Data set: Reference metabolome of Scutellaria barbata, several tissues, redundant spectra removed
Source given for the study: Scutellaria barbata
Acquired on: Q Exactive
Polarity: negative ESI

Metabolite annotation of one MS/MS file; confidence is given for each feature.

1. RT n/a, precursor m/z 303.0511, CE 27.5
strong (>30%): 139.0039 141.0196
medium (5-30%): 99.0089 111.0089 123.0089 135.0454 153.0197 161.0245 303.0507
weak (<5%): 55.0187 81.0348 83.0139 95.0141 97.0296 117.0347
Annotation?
Assigned ions: 141.0196 C6H5O4-, 111.0089 C5H3O3-. Ion formula C15H11O7-; adduct and structure open.

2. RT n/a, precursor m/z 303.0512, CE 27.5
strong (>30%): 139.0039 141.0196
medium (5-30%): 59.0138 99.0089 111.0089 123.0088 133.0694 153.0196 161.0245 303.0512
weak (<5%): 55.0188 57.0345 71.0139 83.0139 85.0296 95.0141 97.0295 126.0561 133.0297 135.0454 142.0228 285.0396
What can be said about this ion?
Fragments: 161.0245 C9H5O3-, 153.0196 C7H5O4-, 141.0196 C6H5O4-, 111.0089 C5H3O3-, 99.0089 C4H3O3-, 59.0138 C2H3O2-. Ion formula C15H11O7-; adduct and structure open.

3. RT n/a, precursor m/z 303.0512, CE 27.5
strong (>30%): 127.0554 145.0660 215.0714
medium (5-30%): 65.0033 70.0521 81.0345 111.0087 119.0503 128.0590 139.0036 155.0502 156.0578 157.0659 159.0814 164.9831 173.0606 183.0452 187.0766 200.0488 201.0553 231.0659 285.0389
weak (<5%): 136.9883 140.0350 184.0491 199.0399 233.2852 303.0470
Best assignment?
Ion formula C15H11O7-; adduct and structure open.

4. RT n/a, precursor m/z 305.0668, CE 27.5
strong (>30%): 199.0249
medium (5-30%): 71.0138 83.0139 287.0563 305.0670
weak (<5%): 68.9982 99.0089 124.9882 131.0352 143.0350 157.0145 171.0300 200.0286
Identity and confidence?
Ion formula C15H13O7-; adduct and structure open.

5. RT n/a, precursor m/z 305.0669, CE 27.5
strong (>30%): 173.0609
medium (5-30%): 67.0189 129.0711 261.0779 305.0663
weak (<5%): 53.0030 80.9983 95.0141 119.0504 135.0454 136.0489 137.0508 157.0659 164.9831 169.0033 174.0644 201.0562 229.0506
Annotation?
Main product ions: 261.0779 C14H13O5-, 173.0609 C11H9O2-, 129.0711 C10H9-, 67.0189 C4H3O-. Ion formula C15H13O7-; adduct and structure open.

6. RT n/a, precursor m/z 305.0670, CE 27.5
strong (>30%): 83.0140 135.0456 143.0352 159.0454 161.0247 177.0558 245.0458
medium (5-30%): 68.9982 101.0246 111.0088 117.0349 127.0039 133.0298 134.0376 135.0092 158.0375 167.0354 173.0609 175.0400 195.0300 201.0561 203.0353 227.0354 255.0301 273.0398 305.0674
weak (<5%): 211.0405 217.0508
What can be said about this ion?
Ion formula C15H13O7-; adduct and structure open.

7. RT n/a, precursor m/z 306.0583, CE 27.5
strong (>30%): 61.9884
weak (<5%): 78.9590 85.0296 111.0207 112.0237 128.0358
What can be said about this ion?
Unassigned.

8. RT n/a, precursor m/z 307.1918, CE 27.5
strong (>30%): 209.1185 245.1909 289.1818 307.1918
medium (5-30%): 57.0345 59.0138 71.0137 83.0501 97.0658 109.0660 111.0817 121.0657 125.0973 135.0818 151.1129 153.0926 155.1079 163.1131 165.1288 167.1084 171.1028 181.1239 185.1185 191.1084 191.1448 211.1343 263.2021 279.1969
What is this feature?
Ion formula C18H27O4-; adduct and structure open.

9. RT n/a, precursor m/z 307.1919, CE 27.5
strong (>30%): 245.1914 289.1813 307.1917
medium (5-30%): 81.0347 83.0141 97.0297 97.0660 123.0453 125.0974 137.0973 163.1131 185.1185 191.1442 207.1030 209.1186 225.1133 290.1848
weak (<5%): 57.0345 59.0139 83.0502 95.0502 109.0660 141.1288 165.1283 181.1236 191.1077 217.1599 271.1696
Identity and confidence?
Assigned ions: 289.1813 C18H25O3-, 245.1914 C17H25O-, 209.1186 C12H17O3-, 185.1185 C10H17O3-. Ion formula C18H27O4-; adduct and structure open.

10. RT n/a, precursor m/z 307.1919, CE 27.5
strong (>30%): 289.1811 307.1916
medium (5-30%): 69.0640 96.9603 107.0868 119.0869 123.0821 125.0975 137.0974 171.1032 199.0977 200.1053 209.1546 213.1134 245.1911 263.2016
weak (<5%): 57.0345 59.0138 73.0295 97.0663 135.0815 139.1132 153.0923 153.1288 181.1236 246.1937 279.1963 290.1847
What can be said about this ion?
Ion formula C18H27O4-; adduct and structure open. Class: Fatty Acyls.

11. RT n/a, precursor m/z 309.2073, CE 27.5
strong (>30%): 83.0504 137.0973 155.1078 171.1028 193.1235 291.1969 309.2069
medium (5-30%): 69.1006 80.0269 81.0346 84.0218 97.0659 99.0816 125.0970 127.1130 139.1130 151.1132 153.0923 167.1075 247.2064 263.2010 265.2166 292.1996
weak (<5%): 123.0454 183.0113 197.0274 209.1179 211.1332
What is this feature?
Assigned ions: 291.1969 C18H27O3-, 193.1235 C12H17O2-, 171.1028 C9H15O3-, 155.1078 C9H15O2-, 137.0973 C9H13O-, 83.0504 C5H7O-. Ion formula C18H29O4-; adduct and structure open.

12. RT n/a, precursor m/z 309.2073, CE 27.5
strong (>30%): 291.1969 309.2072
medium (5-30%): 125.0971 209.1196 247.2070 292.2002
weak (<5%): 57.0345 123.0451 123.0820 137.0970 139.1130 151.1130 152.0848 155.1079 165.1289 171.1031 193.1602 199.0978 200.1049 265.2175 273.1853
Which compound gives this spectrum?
Assigned ions: 291.1969 C18H27O3-, 247.2070 C17H27O-, 209.1196 C12H17O3-, 125.0971 C8H13O-. Ion formula C18H29O4-; adduct and structure open.

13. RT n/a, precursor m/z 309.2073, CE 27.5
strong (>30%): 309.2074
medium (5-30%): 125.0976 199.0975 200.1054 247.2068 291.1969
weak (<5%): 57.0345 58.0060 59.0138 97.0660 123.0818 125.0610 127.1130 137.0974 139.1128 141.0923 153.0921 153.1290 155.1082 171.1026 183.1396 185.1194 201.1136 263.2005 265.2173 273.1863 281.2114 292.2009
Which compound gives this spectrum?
Fragments: 291.1969 C18H27O3-, 247.2068 C17H27O-, 199.0975 C10H15O4-, 125.0976 C8H13O-. Ion formula C18H29O4-; adduct and structure open.

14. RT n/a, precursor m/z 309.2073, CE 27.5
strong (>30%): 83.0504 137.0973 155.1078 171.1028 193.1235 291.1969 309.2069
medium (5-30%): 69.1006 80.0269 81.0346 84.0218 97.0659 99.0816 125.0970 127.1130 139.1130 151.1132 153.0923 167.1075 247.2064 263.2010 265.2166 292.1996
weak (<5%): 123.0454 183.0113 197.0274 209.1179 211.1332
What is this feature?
Fragment formulas: 291.1969 C18H27O3-, 193.1235 C12H17O2-, 171.1028 C9H15O3-, 155.1078 C9H15O2-, 137.0973 C9H13O-, 83.0504 C5H7O-. Ion formula C18H29O4-; adduct and structure open.

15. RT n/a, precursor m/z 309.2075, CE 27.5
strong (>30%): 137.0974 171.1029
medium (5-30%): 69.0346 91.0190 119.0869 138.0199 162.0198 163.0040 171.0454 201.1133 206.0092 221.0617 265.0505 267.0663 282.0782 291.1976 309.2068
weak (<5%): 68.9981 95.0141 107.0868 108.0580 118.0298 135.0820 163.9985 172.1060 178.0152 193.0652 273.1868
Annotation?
Ion formula C18H29O4-; adduct and structure open.

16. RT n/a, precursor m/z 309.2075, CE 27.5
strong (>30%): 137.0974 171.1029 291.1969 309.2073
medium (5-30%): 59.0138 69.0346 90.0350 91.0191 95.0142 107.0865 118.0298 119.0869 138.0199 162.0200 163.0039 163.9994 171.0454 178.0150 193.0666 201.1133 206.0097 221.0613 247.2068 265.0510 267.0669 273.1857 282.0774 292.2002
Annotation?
Fragments: 291.1969 C18H27O3-, 201.1133 C10H17O4-, 171.1029 C9H15O3-, 137.0974 C9H13O-. Ion formula C18H29O4-; adduct and structure open.

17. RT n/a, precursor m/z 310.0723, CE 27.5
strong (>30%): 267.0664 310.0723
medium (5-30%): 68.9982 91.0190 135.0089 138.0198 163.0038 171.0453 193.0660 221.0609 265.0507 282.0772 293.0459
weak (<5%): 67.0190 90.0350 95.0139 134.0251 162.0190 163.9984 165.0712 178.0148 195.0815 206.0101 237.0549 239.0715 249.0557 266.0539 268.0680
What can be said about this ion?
Likely formula C17H13NO5 ([M-H]-, ion C17H12NO5-).

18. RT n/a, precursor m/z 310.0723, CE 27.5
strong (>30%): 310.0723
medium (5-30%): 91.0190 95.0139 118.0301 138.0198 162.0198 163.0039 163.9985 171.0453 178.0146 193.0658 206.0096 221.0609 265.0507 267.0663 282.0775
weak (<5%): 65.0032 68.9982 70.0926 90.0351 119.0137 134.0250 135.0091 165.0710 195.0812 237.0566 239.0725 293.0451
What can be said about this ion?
Likely formula C17H13NO5 ([M-H]-, ion C17H12NO5-).

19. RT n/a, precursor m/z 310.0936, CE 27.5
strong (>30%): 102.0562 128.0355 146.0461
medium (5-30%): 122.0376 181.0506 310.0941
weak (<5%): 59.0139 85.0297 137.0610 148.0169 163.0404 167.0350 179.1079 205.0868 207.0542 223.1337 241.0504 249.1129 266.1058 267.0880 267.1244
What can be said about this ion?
Fragments: 146.0461 C5H8NO4-, 128.0355 C5H6NO3-, 102.0562 C4H8NO2-. Likely formula C14H17NO7 ([M-H]-, ion C14H16NO7-).
Possible structures for C14H17NO7 [M-H]- (probability): COc1cc(CC(=O)NC(CCC(=O)O)C(=O)O)ccc1O (in silico), p=0.13; COc1ccc(CC(=O)NC(CCC(=O)O)C(=O)O)cc1O (in silico), p=0.06; something else, p=0.81

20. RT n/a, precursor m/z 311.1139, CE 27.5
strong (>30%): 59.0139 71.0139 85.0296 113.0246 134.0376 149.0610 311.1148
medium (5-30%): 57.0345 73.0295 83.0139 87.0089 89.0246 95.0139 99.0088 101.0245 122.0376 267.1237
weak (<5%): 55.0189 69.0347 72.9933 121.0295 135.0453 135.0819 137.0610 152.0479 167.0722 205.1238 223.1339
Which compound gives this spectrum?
Assigned ions: 113.0246 C5H5O3-, 85.0296 C4H5O2-, 71.0139 C3H3O2-, 59.0139 C2H3O2-. Likely formula C15H20O7 ([M-H]-, ion C15H19O7-).

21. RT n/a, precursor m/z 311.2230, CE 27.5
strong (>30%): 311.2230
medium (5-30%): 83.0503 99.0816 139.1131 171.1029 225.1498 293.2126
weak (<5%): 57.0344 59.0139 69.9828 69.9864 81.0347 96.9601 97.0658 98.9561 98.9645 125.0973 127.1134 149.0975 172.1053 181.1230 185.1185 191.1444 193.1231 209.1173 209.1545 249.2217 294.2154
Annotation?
Ion formula C18H31O4-; adduct and structure open.

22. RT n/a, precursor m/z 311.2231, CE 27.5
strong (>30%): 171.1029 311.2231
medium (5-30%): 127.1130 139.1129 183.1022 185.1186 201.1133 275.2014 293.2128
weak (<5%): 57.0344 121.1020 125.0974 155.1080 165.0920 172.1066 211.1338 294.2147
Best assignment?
Ion formula C18H31O4-; adduct and structure open.
